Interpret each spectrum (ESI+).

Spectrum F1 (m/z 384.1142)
136.0589 = 22 C4H10NO4+, 152.0442 = 6, 155.0414 = 8, 159.0762 = 8, 162.0796 = 15, 163.0789 = 7, 182.0808 = 6, 188.0588 = 23, 188.1140 = 6, 192.0469 = 19, 206.0683 = 13, 234.0594 = 27, 252.0722 = 100 C9H10N5O4+ loss of C5H8O4, 253.0706 = 20
Annotation: [M+H]+ of C14H17N5O8. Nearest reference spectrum S-N6-succinyladenosine, c1(NC(CC(=O)O)C(=O)O)ncnc2c1ncn2C1OC(CO)C(O)C1O; the fit is partial, so an isomer is as likely. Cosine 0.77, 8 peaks. Retention time: 0.8 min.

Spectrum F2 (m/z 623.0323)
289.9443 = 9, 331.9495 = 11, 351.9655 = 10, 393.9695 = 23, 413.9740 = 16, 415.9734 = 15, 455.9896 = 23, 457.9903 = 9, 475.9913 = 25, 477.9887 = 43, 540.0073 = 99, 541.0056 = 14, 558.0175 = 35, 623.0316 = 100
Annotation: No annotation. Retention time: 2.5 min.

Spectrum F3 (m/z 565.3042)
213.1633 = 6 C16H21+, 225.1621 = 8 C17H21+, 251.1785 = 56 C19H23+, 252.1825 = 13, 253.1969 = 6, 269.1906 = 14, 270.1904 = 6, 279.2121 = 8, 395.2899 = 34, 396.2923 = 14, 413.3034 = 100 C24H45O3S+ loss of C3H4O7, 414.3018 = 25, 431.3144 = 27 C24H47O4S+ loss of C3H2O6, 432.3195 = 9
Annotation: Likely formula C27H48O10S ([M+H]+, ion C27H49O10S+). Class: Steroids and steroid derivatives. Confidence 0.90. Retention time: 3.7 min.

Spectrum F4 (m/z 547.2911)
129.0999 = 16, 197.1288 = 13, 225.1583 = 17, 251.1793 = 100, 252.1869 = 15, 269.1898 = 24, 279.2099 = 16, 280.2079 = 11, 377.2802 = 12, 395.2930 = 48 C24H43O2S+ loss of C3H4O7, 396.2963 = 14, 413.3025 = 93 C24H45O3S+ loss of C3H2O6, 414.3018 = 34, 431.3197 = 30 C24H47O4S+ loss of C3O5
Annotation: Ion formula C27H47O9S+; adduct and structure open. Class: Steroids and steroid derivatives. Confidence 0.99. Retention time: 3.7 min.

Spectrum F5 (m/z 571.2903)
473.3242 = 22 C27H46NaO5+ loss of H2O4S, 474.3256 = 8, 475.3297 = 2, 491.3340 = 100 C27H48NaO6+ loss of SO3, 492.3389 = 27, 493.3398 = 4
Annotation: Likely formula C27H48O9S ([M+Na]+, ion C27H48NaO9S+). Class: Steroids and steroid derivatives. Confidence 0.99. Retention time: 4.5 min.
Ranked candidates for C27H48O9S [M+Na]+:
- 5beta-scymnol sulfate, CC(CCC(O)C(CO)COS(=O)(=O)O)C1CCC2C3C(O)CC4CC(O)CCC4(C)C3CC(O)C12C 30%
- not listed 70%

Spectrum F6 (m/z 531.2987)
147.1094 = 17, 159.1105 = 17, 199.1417 = 18, 211.1492 = 19, 213.1614 = 25 C16H21+, 253.1913 = 34 C19H25+, 281.2251 = 31, 379.2974 = 16 C24H43OS+ loss of C3H4O7, 397.3093 = 47 C24H45O2S+ loss of C3H2O6, 413.3053 = 17 C24H45O3S+ loss of C3H2O5, 415.3218 = 100 C24H47O3S+ loss of C3O5, 416.3239 = 26, 431.3076 = 16, 433.3315 = 16 C27H45O4+ loss of H2O4S
Annotation: Ion formula C27H47O8S+; adduct and structure open. Confidence 0.99. Retention time: 4.6 min.

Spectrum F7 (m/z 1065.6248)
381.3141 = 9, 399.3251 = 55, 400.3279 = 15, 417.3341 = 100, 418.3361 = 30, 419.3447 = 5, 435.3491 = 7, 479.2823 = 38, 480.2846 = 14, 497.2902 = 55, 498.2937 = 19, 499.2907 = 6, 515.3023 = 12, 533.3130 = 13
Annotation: Ion formula C54H97O16S2+; adduct and structure open. Confidence 1.00. Retention time: 4.8 min.
Ranked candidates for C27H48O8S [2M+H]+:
- 5b-Cyprinol sulfate, CC(CCCC(CO)COS(=O)(=O)O)C1CCC2C3C(O)CC4CC(O)CCC4(C)C3CC(O)C12C 24%
- CC(CCCC(CO)COS(=O)(=O)O)C1CCC2C3C(O)CC4CC(O)CCC4(C)C3C(O)CC12C 7%
- CC(CCCC(C)(O)COS(=O)(=O)O)C1CCC2C3C(O)CC4CC(O)CCC4(C)C3CC(O)C12C 3%
- not listed 66%

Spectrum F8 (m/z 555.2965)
399.3202 = 2, 400.3279 = 2, 439.3165 = 10 C24H48NaO3S+ loss of C3O5, 440.3187 = 3, 457.3288 = 38 C27H46NaO4+ loss of H2O4S, 458.3343 = 11, 459.3292 = 2, 475.3372 = 100 C27H48NaO5+ loss of SO3, 476.3408 = 27, 477.3423 = 5
Annotation: Ion formula C27H48NaO8S+; adduct and structure open. Class: Steroids and steroid derivatives. Confidence 1.00. Retention time: 4.9 min.

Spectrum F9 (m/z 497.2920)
145.1005 = 21 C11H13+, 159.1170 = 26 C12H15+, 161.1329 = 20 C12H17+, 201.1611 = 29 C15H21+, 213.1628 = 22 C16H21+, 215.1798 = 25, 227.1748 = 21, 253.1919 = 24 C19H25+, 255.2083 = 20 C19H27+, 283.2439 = 22, 381.3145 = 45 C24H45OS+ loss of C3O5, 399.3229 = 100 C27H43O2+ loss of H2O4S, 400.3274 = 35, 417.3350 = 37 C27H45O3+ loss of SO3
Annotation: Ion formula C27H45O6S+; adduct and structure open. Class: Steroids and steroid derivatives. Confidence 1.00. Retention time: 4.9 min.

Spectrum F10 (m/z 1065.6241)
381.3111 = 14 C27H41O+, 399.3247 = 58, 400.3284 = 17, 417.3357 = 100, 418.3399 = 27, 435.3467 = 6, 479.2819 = 64, 480.2809 = 19, 481.2784 = 6, 497.2923 = 76, 498.2968 = 29, 499.2965 = 7, 515.3105 = 17, 533.3145 = 14
Annotation: Ion formula C54H97O16S2+; adduct and structure open. Class: Steroids and steroid derivatives. Confidence 1.00. Retention time: 4.9 min.
Ranked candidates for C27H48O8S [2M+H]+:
- 5b-Cyprinol sulfate, CC(CCCC(CO)COS(=O)(=O)O)C1CCC2C3C(O)CC4CC(O)CCC4(C)C3CC(O)C12C 24%
- CC(CCCC(CO)COS(=O)(=O)O)C1CCC2C3C(O)CC4CC(O)CCC4(C)C3C(O)CC12C 7%
- CC(CCCC(C)(O)COS(=O)(=O)O)C1CCC2C3C(O)CC4CC(O)CCC4(C)C3CC(O)C12C 3%
- not listed 66%

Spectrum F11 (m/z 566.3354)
184.0703 = 10, 253.1945 = 30, 271.2100 = 8 C16H31OS+, 281.2272 = 17, 379.2930 = 11, 397.3081 = 46 C24H45O2S+ loss of C3H7NO7, 398.3114 = 11, 413.3285 = 10, 415.3209 = 100 C24H47O3S+ loss of C3H5NO6, 416.3263 = 35, 433.3228 = 31, 434.3262 = 18, 455.3174 = 8, 469.3509 = 8 C27H49O6+ loss of H3NO3S
Annotation: Ion formula C27H52NO9S+; adduct and structure open. Class: Steroids and steroid derivatives. Confidence 0.97. Retention time: 5.2 min.

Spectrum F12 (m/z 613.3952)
159.1175 = 18 C12H15+, 161.1321 = 15 C12H17+, 173.1326 = 14 C13H17+, 215.1815 = 14, 227.1762 = 17 C17H23+, 253.1950 = 27 C19H25+, 255.2092 = 13 C19H27+, 271.2093 = 12, 281.2295 = 15, 365.3166 = 93, 366.3219 = 23, 383.3310 = 100 C27H43O+, 384.3328 = 32, 401.3405 = 15 C27H45O2+
Annotation: Likely formula C33H56O10 ([M+H]+, ion C33H57O10+). Class: Steroids and steroid derivatives. Confidence 0.92. Retention time: 5.3 min.

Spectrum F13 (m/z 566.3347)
148.0058 = 7, 161.1297 = 10, 253.1887 = 17, 254.2021 = 8, 281.2133 = 7, 379.3017 = 11, 380.3064 = 6, 397.3067 = 37, 398.3078 = 11, 415.3196 = 100 C24H47O3S+ loss of C3H5NO6, 416.3248 = 30, 433.3244 = 24, 434.3355 = 10, 469.3455 = 7 C27H49O6+ loss of H3NO3S
Annotation: Ion formula C27H52NO9S+; adduct and structure open. Class: Steroids and steroid derivatives. Confidence 0.97. Retention time: 5.4 min.

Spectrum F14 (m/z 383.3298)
145.0989 = 47 C11H13+, 159.1160 = 33 C12H15+, 161.1337 = 27, 187.1485 = 24 C14H19+ loss of C13H24O, 199.1468 = 33 C15H19+ loss of C12H24O, 201.1616 = 24 C15H21+ loss of C12H22O, 213.1646 = 48 C16H21+ loss of C11H22O, 215.1794 = 30 C16H23+ loss of C11H20O, 227.1791 = 33 C17H23+ loss of C10H20O, 239.1765 = 28 C18H23+ loss of C9H20O, 255.2046 = 26, 281.2236 = 47 C21H29+ loss of C6H14O, 365.3162 = 100 C27H41+ loss of H2O, 366.3230 = 30
Annotation: Ion formula C27H43O+; adduct and structure open. Class: Steroids and steroid derivatives. May be an in-source fragment. Confidence 1.00. Retention time: 5.4 min.

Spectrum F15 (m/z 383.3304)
107.0845 = 33 C8H11+, 109.1015 = 35 C8H13+, 145.0994 = 37 C11H13+, 147.1162 = 33 C11H15+, 159.1168 = 36 C12H15+, 161.1336 = 46 C12H17+, 173.1307 = 44 C13H17+, 199.1473 = 51 C15H19+ loss of C12H24O, 201.1643 = 35 C15H21+ loss of C12H22O, 213.1627 = 35 C16H21+ loss of C11H22O, 215.1770 = 43 C16H23+ loss of C11H20O, 254.2007 = 41, 255.2121 = 57 C19H27+ loss of C8H16O, 365.3181 = 100 C27H41+ loss of H2O
Annotation: Ion formula C27H43O+; adduct and structure open. Class: Steroids and steroid derivatives. May be an in-source fragment. Confidence 1.00. Retention time: 5.5 min.

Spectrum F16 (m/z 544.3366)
104.1052 = 31 C5H14NO+, 105.1081 = 4, 140.0710 = 2, 146.9809 = 21 C2H5NaO4P+, 164.9885 = 2, 184.0733 = 9, 339.2880 = 24, 340.2962 = 4, 441.2341 = 4 C21H39NaO6P+ loss of C5H13NO, 485.2599 = 100 C23H43NaO7P+ loss of C3H9N, 486.2639 = 28, 487.2534 = 3, 544.3386 = 9 precursor
Annotation: Likely formula C26H52NO7P ([M+Na]+, ion C26H52NNaO7P+). Class: Glycerophospholipids. Confidence 0.97. Retention time: 6.0 min.

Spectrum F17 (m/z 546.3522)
104.1063 = 29 C5H14NO+, 146.9817 = 47, 164.9885 = 14, 184.0742 = 26, 267.2691 = 9, 285.2791 = 6, 341.3003 = 46 C21H41O3+, 342.3055 = 17, 397.3154 = 6, 415.3201 = 17, 487.2127 = 11, 487.2794 = 100 C23H45NaO7P+ loss of C3H9N, 488.2806 = 29, 546.3537 = 18 precursor
Annotation: [M+Na]+ of C26H54NO7P. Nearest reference: LPC 18:0; the fit is partial. (lysophosphatidylcholine). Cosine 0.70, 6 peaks. Retention time: 6.3 min.

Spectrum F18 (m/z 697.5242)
146.9808 = 28, 252.2338 = 2, 474.4604 = 4, 492.4840 = 4, 514.4561 = 100, 515.4586 = 34, 516.4630 = 8, 560.3069 = 2, 638.3112 = 3, 638.4520 = 65 C34H66NNaO6P+ loss of C3H9N, 639.3433 = 2, 639.4537 = 23, 640.4581 = 5, 697.5231 = 21 precursor
Annotation: [M+Na]+ of SM 32:1;O2, C37H75N2O6P. Confidence 0.94. Retention time: 7.9 min.

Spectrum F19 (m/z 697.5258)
146.9808 = 25, 474.4693 = 5 C32H60NO+, 475.4716 = 2, 492.4692 = 3, 514.4577 = 100, 515.4617 = 35, 516.4673 = 8, 638.4509 = 61 C34H66NNaO6P+ loss of C3H9N, 639.4550 = 24, 640.4588 = 5, 697.5252 = 21 precursor
Annotation: Likely formula C37H75N2O6P ([M+Na]+, ion C37H75N2NaO6P+). Class: Sphingolipids. Confidence 0.98. Retention time: 7.9 min.

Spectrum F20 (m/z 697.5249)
146.9810 = 26, 252.2293 = 2, 474.4638 = 4, 492.4772 = 3, 514.4576 = 100, 515.4619 = 33, 516.4660 = 7, 638.4516 = 66 C34H66NNaO6P+ loss of C3H9N, 639.4537 = 23, 640.4566 = 5, 697.5247 = 22 precursor
Annotation: [M+Na]+ of SM 32:1;O2, C37H75N2O6P. Confidence 0.95. Retention time: 7.9 min.

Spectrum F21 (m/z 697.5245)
146.9798 = 43, 184.0729 = 74, 200.9530 = 13, 216.9254 = 11, 226.9489 = 17, 514.4572 = 100, 515.4532 = 36, 516.4670 = 14, 528.4728 = 22, 638.4381 = 57, 639.4495 = 22 C33H65N2NaO6P+ loss of C4H10, 640.4545 = 20, 652.4537 = 18, 695.4468 = 10
Annotation: Likely formula C37H75N2O6P ([M+Na]+, ion C37H75N2NaO6P+). Confidence 0.93. Retention time: 8.4 min.

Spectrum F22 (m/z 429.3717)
109.1049 = 9, 149.0945 = 12 C10H13O+, 158.9615 = 54, 163.1080 = 17, 165.0898 = 100 C10H13O2+, 166.0948 = 15, 175.1118 = 11 C12H15O+, 177.0903 = 18 C11H13O2+, 191.1115 = 25, 203.1059 = 13 C13H15O2+, 205.1209 = 34 C13H17O2+, 219.1351 = 20 C14H19O2+, 226.9505 = 22, 233.1488 = 11
Annotation: Ion formula C29H49O2+; adduct and structure open. Confidence 0.98. Retention time: 8.8 min.

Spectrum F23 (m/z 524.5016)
107.0863 = 3, 158.9681 = 4, 184.8832 = 5, 252.2701 = 11 C17H34N+, 252.8802 = 5, 253.2708 = 4, 264.2680 = 100 C18H34N+, 265.2699 = 18, 278.2839 = 6 C19H36N+, 282.2760 = 15 C18H36NO+, 283.2806 = 4, 522.5989 = 6
Annotation: Head-group and chain ions give ceramide: Cer 18:1;O2/15:0, C33H65NO3, [M+H]+. Retention time: 9.1 min.

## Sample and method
Source given for the study: animalia
Mass spectrometer: maXis
Preparation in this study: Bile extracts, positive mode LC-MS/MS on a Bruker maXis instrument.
Method: positive mode LC-MS/MS, maXis
Material: bile
Study: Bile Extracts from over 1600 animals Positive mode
Keywords: Bile Acids, Animals, Bile Salts
Repository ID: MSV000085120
